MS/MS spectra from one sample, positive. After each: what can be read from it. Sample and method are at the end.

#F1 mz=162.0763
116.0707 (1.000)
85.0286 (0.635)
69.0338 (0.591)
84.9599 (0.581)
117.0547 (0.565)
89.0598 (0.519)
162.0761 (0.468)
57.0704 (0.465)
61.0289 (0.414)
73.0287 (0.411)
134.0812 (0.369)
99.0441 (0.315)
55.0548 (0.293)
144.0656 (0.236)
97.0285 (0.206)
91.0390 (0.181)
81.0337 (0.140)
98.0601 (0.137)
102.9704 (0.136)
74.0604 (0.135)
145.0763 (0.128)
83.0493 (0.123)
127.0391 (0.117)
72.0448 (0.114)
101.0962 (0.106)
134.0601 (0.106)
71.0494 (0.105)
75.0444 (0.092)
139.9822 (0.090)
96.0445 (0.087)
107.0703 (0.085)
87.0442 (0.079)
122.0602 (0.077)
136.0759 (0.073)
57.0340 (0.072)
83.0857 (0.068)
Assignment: The ion is C6H12NO4+. Confidence 0.97. RT = 145 s.
Peak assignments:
55.0548: C4H7+
57.0340: C3H5O+
57.0704: C4H9+
61.0289: C2H5O2+
69.0338: C4H5O+ loss of C2H7NO3
71.0494: C4H7O+ loss of C2H5NO3
72.0448: C3H6NO+ loss of C3H6O3
73.0287: C3H5O2+ loss of C3H7NO2
74.0604: C3H8NO+ loss of C3H4O3
75.0444: C3H7O2+ loss of C3H5NO2
81.0337: C5H5O+ loss of CH7NO3
83.0493: C5H7O+ loss of CH5NO3
85.0286: C4H5O2+ loss of C2H7NO2
87.0442: C4H7O2+ loss of C2H5NO2
89.0598: C4H9O2+ loss of C2H3NO2
91.0390: C3H7O3+ loss of C3H5NO
96.0445: C5H6NO+ loss of CH6O3
97.0285: C5H5O2+ loss of CH7NO2
98.0601: C5H8NO+ loss of CH2O2 + H2O
99.0441: C5H7O2+ loss of CH5NO2
107.0703: C4H11O3+ loss of C2HNO
116.0707: C5H10NO2+ loss of CH2O2
117.0547: C5H9O3+ loss of CH3NO
127.0391: C6H7O3+ loss of H2O + NH3
134.0812: C5H12NO3+ loss of CO
144.0656: C6H10NO3+ loss of H2O
162.0761: C6H12NO4+ precursor

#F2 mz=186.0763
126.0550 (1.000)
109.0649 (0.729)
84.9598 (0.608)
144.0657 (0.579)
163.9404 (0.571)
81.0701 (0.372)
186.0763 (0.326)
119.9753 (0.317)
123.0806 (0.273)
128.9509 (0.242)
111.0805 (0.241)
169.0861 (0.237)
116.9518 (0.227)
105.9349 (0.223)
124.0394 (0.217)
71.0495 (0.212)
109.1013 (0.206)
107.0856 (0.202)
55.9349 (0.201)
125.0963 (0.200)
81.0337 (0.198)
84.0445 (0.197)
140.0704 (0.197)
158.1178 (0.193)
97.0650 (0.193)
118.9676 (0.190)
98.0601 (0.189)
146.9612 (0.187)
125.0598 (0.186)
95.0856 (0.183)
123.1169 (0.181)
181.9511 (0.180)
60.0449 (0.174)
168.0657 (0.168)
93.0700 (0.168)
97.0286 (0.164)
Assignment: The ion is C8H12NO4+. Confidence 0.94. RT = 146 s.
Peak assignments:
60.0449: C2H6NO+
71.0495: C4H7O+
81.0337: C5H5O+
81.0701: C6H9+
84.0445: C4H6NO+
93.0700: C7H9+ loss of CH3NO4
95.0856: C7H11+ loss of CHNO4
97.0286: C5H5O2+ loss of C3H7NO2
97.0650: C6H9O+ loss of C2H3NO3
98.0601: C5H8NO+ loss of C3H4O3
109.0649: C7H9O+ loss of CH3NO3
111.0805: C7H11O+ loss of CHNO3
124.0394: C6H6NO2+ loss of C2H6O2
125.0598: C7H9O2+ loss of CH3NO2
126.0550: C6H8NO2+ loss of C2H4O2
140.0704: C7H10NO2+ loss of CH2O2
144.0657: C6H10NO3+ loss of C2H2O
168.0657: C8H10NO3+ loss of H2O
186.0763: C8H12NO4+ precursor

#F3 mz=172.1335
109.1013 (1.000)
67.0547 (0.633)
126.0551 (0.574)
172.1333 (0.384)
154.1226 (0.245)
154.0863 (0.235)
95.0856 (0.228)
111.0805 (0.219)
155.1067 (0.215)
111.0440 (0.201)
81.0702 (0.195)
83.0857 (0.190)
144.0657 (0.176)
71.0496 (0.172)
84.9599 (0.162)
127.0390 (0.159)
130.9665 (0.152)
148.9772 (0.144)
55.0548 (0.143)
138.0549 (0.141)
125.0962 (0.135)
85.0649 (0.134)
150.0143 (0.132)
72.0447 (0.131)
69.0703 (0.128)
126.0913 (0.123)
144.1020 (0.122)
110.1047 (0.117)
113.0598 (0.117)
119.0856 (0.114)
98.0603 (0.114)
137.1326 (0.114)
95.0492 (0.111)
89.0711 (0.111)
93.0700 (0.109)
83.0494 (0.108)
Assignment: The ion is C9H18NO2+. Confidence 1.00. RT = 148 s.
Peak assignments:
55.0548: C4H7+
67.0547: C5H7+
69.0703: C5H9+
71.0496: C4H7O+
81.0702: C6H9+ loss of C3H9NO2
83.0494: C5H7O+ loss of C4H11NO
83.0857: C6H11+ loss of C3H7NO2
85.0649: C5H9O+ loss of C4H9NO
93.0700: C7H9+ loss of C2H9NO2
95.0492: C6H7O+ loss of C3H11NO
95.0856: C7H11+ loss of C2H7NO2
109.1013: C8H13+ loss of CH5NO2
111.0805: C7H11O+ loss of C2H7NO
113.0598: C6H9O2+ loss of C3H9N
119.0856: C9H11+ loss of 2 H2O + NH3
125.0962: C8H13O+ loss of CH5NO
154.1226: C9H16NO+ loss of H2O
155.1067: C9H15O2+ loss of NH3
172.1333: C9H18NO2+ precursor

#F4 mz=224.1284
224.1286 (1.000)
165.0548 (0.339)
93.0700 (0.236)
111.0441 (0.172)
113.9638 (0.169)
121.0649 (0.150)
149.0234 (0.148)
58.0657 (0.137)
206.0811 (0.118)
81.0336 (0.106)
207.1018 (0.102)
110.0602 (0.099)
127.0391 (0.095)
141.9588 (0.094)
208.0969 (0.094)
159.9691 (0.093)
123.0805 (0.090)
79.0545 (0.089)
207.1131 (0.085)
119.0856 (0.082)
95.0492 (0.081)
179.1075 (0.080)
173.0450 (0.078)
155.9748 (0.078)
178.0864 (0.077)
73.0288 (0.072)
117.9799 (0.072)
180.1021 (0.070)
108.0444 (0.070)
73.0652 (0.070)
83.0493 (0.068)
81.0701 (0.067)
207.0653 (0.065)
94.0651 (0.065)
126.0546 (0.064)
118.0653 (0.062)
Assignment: The ion is C12H18NO3+. Confidence 1.00. RT = 150 s.
Peak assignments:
58.0657: C3H8N+
73.0288: C3H5O2+
73.0652: C4H9O+
79.0545: C6H7+
81.0336: C5H5O+
81.0701: C6H9+
83.0493: C5H7O+
93.0700: C7H9+
94.0651: C6H8N+
95.0492: C6H7O+
108.0444: C6H6NO+
110.0602: C6H8NO+
111.0441: C6H7O2+
118.0653: C8H8N+
119.0856: C9H11+
121.0649: C8H9O+
123.0805: C8H11O+
126.0546: C6H8NO2+ loss of C6H10O
127.0391: C6H7O3+ loss of C6H11N
165.0548: C9H9O3+ loss of C3H9N
178.0864: C10H12NO2+ loss of C2H6O
179.1075: C11H15O2+ loss of CH3NO
180.1021: C10H14NO2+ loss of C2H4O
207.1018: C12H15O3+ loss of NH3
208.0969: C11H14NO3+ loss of CH4
224.1286: C12H18NO3+ precursor

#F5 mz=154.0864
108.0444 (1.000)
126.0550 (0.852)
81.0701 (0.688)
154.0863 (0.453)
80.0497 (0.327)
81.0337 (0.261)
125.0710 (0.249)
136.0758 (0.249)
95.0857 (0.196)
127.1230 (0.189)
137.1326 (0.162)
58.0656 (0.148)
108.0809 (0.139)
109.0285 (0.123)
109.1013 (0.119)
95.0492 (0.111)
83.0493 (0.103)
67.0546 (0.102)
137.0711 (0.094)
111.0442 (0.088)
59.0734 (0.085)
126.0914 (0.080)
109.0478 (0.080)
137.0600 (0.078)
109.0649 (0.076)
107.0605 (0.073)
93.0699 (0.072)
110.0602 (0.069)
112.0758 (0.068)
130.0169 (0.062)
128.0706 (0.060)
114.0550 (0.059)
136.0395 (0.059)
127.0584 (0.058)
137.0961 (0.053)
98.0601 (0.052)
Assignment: The ion is C8H12NO2+. Confidence 0.99. RT = 152 s.
Peak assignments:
58.0656: C3H8N+ loss of C5H4O2
67.0546: C5H7+ loss of C3H5NO2
80.0497: C5H6N+ loss of C3H6O2
81.0337: C5H5O+ loss of C3H7NO
81.0701: C6H9+ loss of C2H3NO2
83.0493: C5H7O+ loss of C3H5NO
93.0699: C7H9+ loss of CH3NO2
95.0492: C6H7O+ loss of C2H5NO
95.0857: C7H11+ loss of CHNO2
98.0601: C5H8NO+ loss of C3H4O
108.0444: C6H6NO+ loss of C2H6O
108.0809: C7H10N+ loss of CH2O2
109.0285: C6H5O2+ loss of C2H7N
109.0649: C7H9O+ loss of CH3NO
110.0602: C6H8NO+ loss of C2H4O
111.0442: C6H7O2+ loss of C2H5N
112.0758: C6H10NO+ loss of C2H2O
114.0550: C5H8NO2+ loss of C3H4
126.0550: C6H8NO2+ loss of C2H4
126.0914: C7H12NO+ loss of CO
128.0706: C6H10NO2+ loss of C2H2
136.0758: C8H10NO+ loss of H2O
137.0600: C8H9O2+ loss of NH3
154.0863: C8H12NO2+ precursor

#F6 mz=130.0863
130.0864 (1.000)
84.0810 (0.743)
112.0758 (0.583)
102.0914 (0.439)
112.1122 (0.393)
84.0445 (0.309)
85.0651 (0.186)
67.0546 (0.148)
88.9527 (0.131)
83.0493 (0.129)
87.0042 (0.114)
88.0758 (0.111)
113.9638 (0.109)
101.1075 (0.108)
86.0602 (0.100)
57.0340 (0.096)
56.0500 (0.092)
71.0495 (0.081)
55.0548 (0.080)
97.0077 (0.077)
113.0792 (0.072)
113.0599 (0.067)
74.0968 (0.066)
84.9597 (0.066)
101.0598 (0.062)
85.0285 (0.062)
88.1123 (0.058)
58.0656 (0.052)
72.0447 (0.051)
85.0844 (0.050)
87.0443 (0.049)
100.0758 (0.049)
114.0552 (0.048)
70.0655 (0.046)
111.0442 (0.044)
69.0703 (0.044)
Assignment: The ion is C6H12NO2+. Confidence 1.00. RT = 153 s.
Peak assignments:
55.0548: C4H7+ loss of C2H5NO2
56.0500: C3H6N+ loss of C3H6O2
57.0340: C3H5O+ loss of C3H7NO
58.0656: C3H8N+ loss of C3H4O2
67.0546: C5H7+ loss of CH5NO2
69.0703: C5H9+ loss of CH3NO2
70.0655: C4H8N+ loss of C2H4O2
71.0495: C4H7O+ loss of C2H5NO
72.0447: C3H6NO+ loss of C3H6O
74.0968: C4H12N+ loss of C2O2
83.0493: C5H7O+ loss of CH5NO
84.0445: C4H6NO+ loss of C2H6O
84.0810: C5H10N+ loss of CH2O2
85.0285: C4H5O2+ loss of C2H7N
85.0651: C5H9O+ loss of CH3NO
86.0602: C4H8NO+ loss of C2H4O
87.0443: C4H7O2+ loss of C2H5N
88.0758: C4H10NO+ loss of C2H2O
100.0758: C5H10NO+ loss of CH2O
101.0598: C5H9O2+ loss of CH3N
102.0914: C5H12NO+ loss of CO
112.0758: C6H10NO+ loss of H2O
113.0599: C6H9O2+ loss of NH3
114.0552: C5H8NO2+ loss of CH4
130.0864: C6H12NO2+ precursor

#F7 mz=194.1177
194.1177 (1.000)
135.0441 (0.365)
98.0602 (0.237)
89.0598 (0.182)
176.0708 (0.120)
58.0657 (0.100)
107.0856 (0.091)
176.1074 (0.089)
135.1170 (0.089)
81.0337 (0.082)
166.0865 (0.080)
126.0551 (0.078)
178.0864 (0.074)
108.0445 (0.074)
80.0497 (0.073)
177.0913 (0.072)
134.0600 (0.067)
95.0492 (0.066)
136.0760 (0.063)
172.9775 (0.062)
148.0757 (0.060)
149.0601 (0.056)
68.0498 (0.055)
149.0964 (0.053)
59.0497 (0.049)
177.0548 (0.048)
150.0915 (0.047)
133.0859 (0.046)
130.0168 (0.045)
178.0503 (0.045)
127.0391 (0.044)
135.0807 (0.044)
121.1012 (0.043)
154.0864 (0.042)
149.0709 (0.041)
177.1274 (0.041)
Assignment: The ion is C11H16NO2+. Confidence 0.98. RT = 154 s.
Peak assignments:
58.0657: C3H8N+
59.0497: C3H7O+
68.0498: C4H6N+
80.0497: C5H6N+
81.0337: C5H5O+
95.0492: C6H7O+ loss of C5H9NO
98.0602: C5H8NO+ loss of C6H8O
107.0856: C8H11+ loss of C3H5NO2
108.0445: C6H6NO+ loss of C5H10O
121.1012: C9H13+ loss of C2H3NO2
126.0551: C6H8NO2+ loss of C5H8
134.0600: C8H8NO+ loss of C3H8O
135.0441: C8H7O2+ loss of C3H9N
135.0807: C9H11O+ loss of C2H5NO
135.1170: C10H15+ loss of CHNO2
136.0760: C8H10NO+ loss of C3H6O
148.0757: C9H10NO+ loss of C2H6O
149.0601: C9H9O2+ loss of C2H7N
149.0964: C10H13O+ loss of CH3NO
150.0915: C9H12NO+ loss of C2H4O
154.0864: C8H12NO2+ loss of C3H4
166.0865: C9H12NO2+ loss of C2H4
176.1074: C11H14NO+ loss of H2O
177.0913: C11H13O2+ loss of NH3
178.0864: C10H12NO2+ loss of CH4
194.1177: C11H16NO2+ precursor

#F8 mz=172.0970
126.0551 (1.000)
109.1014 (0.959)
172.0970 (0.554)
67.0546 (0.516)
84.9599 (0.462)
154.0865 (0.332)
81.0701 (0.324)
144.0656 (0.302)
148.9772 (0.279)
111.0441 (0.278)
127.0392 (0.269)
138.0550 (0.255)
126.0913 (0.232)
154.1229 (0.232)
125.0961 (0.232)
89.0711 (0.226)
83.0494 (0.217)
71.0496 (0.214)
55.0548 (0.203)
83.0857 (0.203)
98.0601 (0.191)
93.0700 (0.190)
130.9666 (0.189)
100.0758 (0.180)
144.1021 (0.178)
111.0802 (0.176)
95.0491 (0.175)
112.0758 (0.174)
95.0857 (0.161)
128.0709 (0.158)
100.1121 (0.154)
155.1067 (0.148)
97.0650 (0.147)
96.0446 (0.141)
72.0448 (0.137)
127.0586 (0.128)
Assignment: The ion is C8H14NO3+. Confidence 1.00. RT = 155 s.
Peak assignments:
55.0548: C4H7+
67.0546: C5H7+
71.0496: C4H7O+
72.0448: C3H6NO+
81.0701: C6H9+ loss of C2H5NO3
83.0494: C5H7O+ loss of C3H7NO2
83.0857: C6H11+ loss of C2H3NO3
93.0700: C7H9+ loss of CH5NO3
95.0491: C6H7O+ loss of C2H7NO2
95.0857: C7H11+ loss of CH3NO3
96.0446: C5H6NO+ loss of C3H8O2
97.0650: C6H9O+ loss of C2H5NO2
98.0601: C5H8NO+ loss of C3H6O2
100.0758: C5H10NO+ loss of C3H4O2
100.1121: C6H14N+ loss of C2O3
111.0441: C6H7O2+ loss of C2H7NO
111.0802: C7H11O+ loss of CH3NO2
112.0758: C6H10NO+ loss of C2H4O2
126.0551: C6H8NO2+ loss of C2H6O
126.0913: C7H12NO+ loss of CH2O2
127.0392: C6H7O3+ loss of C2H7N
128.0709: C6H10NO2+ loss of C2H4O
138.0550: C7H8NO2+ loss of CH6O
144.0656: C6H10NO3+ loss of C2H4
144.1021: C7H14NO2+ loss of CO
154.0865: C8H12NO2+ loss of H2O
172.0970: C8H14NO3+ precursor

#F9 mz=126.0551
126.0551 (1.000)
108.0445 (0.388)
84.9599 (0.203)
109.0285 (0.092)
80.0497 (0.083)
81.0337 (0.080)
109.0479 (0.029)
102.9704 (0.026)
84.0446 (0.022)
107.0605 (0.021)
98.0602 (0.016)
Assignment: C6H8NO2+; most likely C6H7NO2 as [M+H]+. No structure assigned. Confidence 0.96. RT = 156 s.
Peak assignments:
80.0497: C5H6N+ loss of CH2O2
81.0337: C5H5O+ loss of CH3NO
84.0446: C4H6NO+ loss of C2H2O
98.0602: C5H8NO+ loss of CO
108.0445: C6H6NO+ loss of H2O
109.0285: C6H5O2+ loss of NH3
126.0551: C6H8NO2+ precursor
Candidates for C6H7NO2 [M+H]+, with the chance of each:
4-aminobenzene-1,3-diol, Nc1ccc(O)cc1O, p=0.06
4-Aminocatechol, Nc1ccc(O)c(O)c1, p=0.06
3-aminobenzene-1,2-diol, Nc1cccc(O)c1O, p=0.06
2-aminobenzene-1,3-diol, Nc1c(O)cccc1O, p=0.05
aminohydroquinone, Nc1cc(O)ccc1O, p=0.04
none of these, p=0.73

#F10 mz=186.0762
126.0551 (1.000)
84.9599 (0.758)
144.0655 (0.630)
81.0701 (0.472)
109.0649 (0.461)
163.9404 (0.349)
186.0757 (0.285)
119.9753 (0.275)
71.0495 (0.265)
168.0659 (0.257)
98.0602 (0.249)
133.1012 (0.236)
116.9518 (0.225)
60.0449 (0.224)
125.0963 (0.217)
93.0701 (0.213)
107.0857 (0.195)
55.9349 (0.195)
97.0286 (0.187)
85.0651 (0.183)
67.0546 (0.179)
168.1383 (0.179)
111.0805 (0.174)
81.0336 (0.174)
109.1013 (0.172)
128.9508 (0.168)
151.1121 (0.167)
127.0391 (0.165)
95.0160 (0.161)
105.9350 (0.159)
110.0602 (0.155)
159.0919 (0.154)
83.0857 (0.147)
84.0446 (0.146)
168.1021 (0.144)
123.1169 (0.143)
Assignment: The ion is C8H12NO4+. Confidence 0.96. RT = 157 s.
Peak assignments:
60.0449: C2H6NO+
67.0546: C5H7+
71.0495: C4H7O+
81.0336: C5H5O+
81.0701: C6H9+
83.0857: C6H11+
84.0446: C4H6NO+
85.0651: C5H9O+
93.0701: C7H9+ loss of CH3NO4
97.0286: C5H5O2+ loss of C3H7NO2
98.0602: C5H8NO+ loss of C3H4O3
109.0649: C7H9O+ loss of CH3NO3
110.0602: C6H8NO+ loss of C2H4O3
111.0805: C7H11O+ loss of CHNO3
126.0551: C6H8NO2+ loss of C2H4O2
127.0391: C6H7O3+ loss of C2H5NO
144.0655: C6H10NO3+ loss of C2H2O
168.0659: C8H10NO3+ loss of H2O
186.0757: C8H12NO4+ precursor

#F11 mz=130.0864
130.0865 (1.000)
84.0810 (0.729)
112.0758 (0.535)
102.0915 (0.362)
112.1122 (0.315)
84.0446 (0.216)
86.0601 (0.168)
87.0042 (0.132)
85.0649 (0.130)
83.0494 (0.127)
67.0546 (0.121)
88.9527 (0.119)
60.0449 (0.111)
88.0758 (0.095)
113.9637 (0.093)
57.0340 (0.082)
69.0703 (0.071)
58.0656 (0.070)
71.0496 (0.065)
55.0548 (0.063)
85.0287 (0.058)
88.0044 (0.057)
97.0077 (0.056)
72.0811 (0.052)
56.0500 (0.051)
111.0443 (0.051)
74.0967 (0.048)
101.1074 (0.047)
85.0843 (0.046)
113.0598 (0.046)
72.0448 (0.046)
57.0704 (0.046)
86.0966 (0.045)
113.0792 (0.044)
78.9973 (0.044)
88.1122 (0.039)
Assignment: C6H12NO2+; most likely C6H11NO2 as [M+H]+. No structure assigned. Confidence 0.84. RT = 164 s.
Peak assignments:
55.0548: C4H7+ loss of C2H5NO2
56.0500: C3H6N+ loss of C3H6O2
57.0340: C3H5O+ loss of C3H7NO
57.0704: C4H9+ loss of C2H3NO2
58.0656: C3H8N+ loss of C3H4O2
60.0449: C2H6NO+ loss of C4H6O
67.0546: C5H7+ loss of CH5NO2
69.0703: C5H9+ loss of CH3NO2
71.0496: C4H7O+ loss of C2H5NO
72.0448: C3H6NO+ loss of C3H6O
72.0811: C4H10N+ loss of C2H2O2
74.0967: C4H12N+ loss of C2O2
83.0494: C5H7O+ loss of CH5NO
84.0446: C4H6NO+ loss of C2H6O
84.0810: C5H10N+ loss of CH2O2
85.0287: C4H5O2+ loss of C2H7N
85.0649: C5H9O+ loss of CH3NO
86.0601: C4H8NO+ loss of C2H4O
86.0966: C5H12N+ loss of CO2
88.0758: C4H10NO+ loss of C2H2O
102.0915: C5H12NO+ loss of CO
112.0758: C6H10NO+ loss of H2O
113.0598: C6H9O2+ loss of NH3
130.0865: C6H12NO2+ precursor

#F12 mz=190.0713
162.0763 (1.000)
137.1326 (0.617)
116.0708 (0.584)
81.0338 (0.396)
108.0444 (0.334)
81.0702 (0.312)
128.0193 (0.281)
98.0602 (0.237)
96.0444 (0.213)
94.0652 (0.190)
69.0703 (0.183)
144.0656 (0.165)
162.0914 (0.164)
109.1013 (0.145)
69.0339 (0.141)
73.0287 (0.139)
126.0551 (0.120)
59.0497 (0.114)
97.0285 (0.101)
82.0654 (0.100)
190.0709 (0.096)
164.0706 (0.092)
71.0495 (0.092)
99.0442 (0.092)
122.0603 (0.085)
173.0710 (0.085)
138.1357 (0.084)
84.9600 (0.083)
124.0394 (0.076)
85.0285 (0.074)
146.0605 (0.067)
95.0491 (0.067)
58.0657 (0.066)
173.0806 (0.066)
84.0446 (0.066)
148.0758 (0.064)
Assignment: The ion is C7H12NO5+. Confidence 0.99. RT = 164 s.
Peak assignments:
58.0657: C3H8N+
59.0497: C3H7O+
69.0339: C4H5O+
69.0703: C5H9+
71.0495: C4H7O+
73.0287: C3H5O2+
81.0338: C5H5O+
81.0702: C6H9+
82.0654: C5H8N+
84.0446: C4H6NO+
85.0285: C4H5O2+
94.0652: C6H8N+ loss of CH4O5
95.0491: C6H7O+ loss of CH5NO4
96.0444: C5H6NO+ loss of C2H6O4
97.0285: C5H5O2+ loss of C2H7NO3
98.0602: C5H8NO+ loss of C2H4O4
99.0442: C5H7O2+ loss of C2H5NO3
108.0444: C6H6NO+ loss of CH6O4
116.0708: C5H10NO2+ loss of C2H2O3
124.0394: C6H6NO2+ loss of CH6O3
126.0551: C6H8NO2+ loss of CH2O2 + H2O
144.0656: C6H10NO3+ loss of CH2O2
162.0763: C6H12NO4+ loss of CO
190.0709: C7H12NO5+ precursor

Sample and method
MS platform: Q Exactive
Sample: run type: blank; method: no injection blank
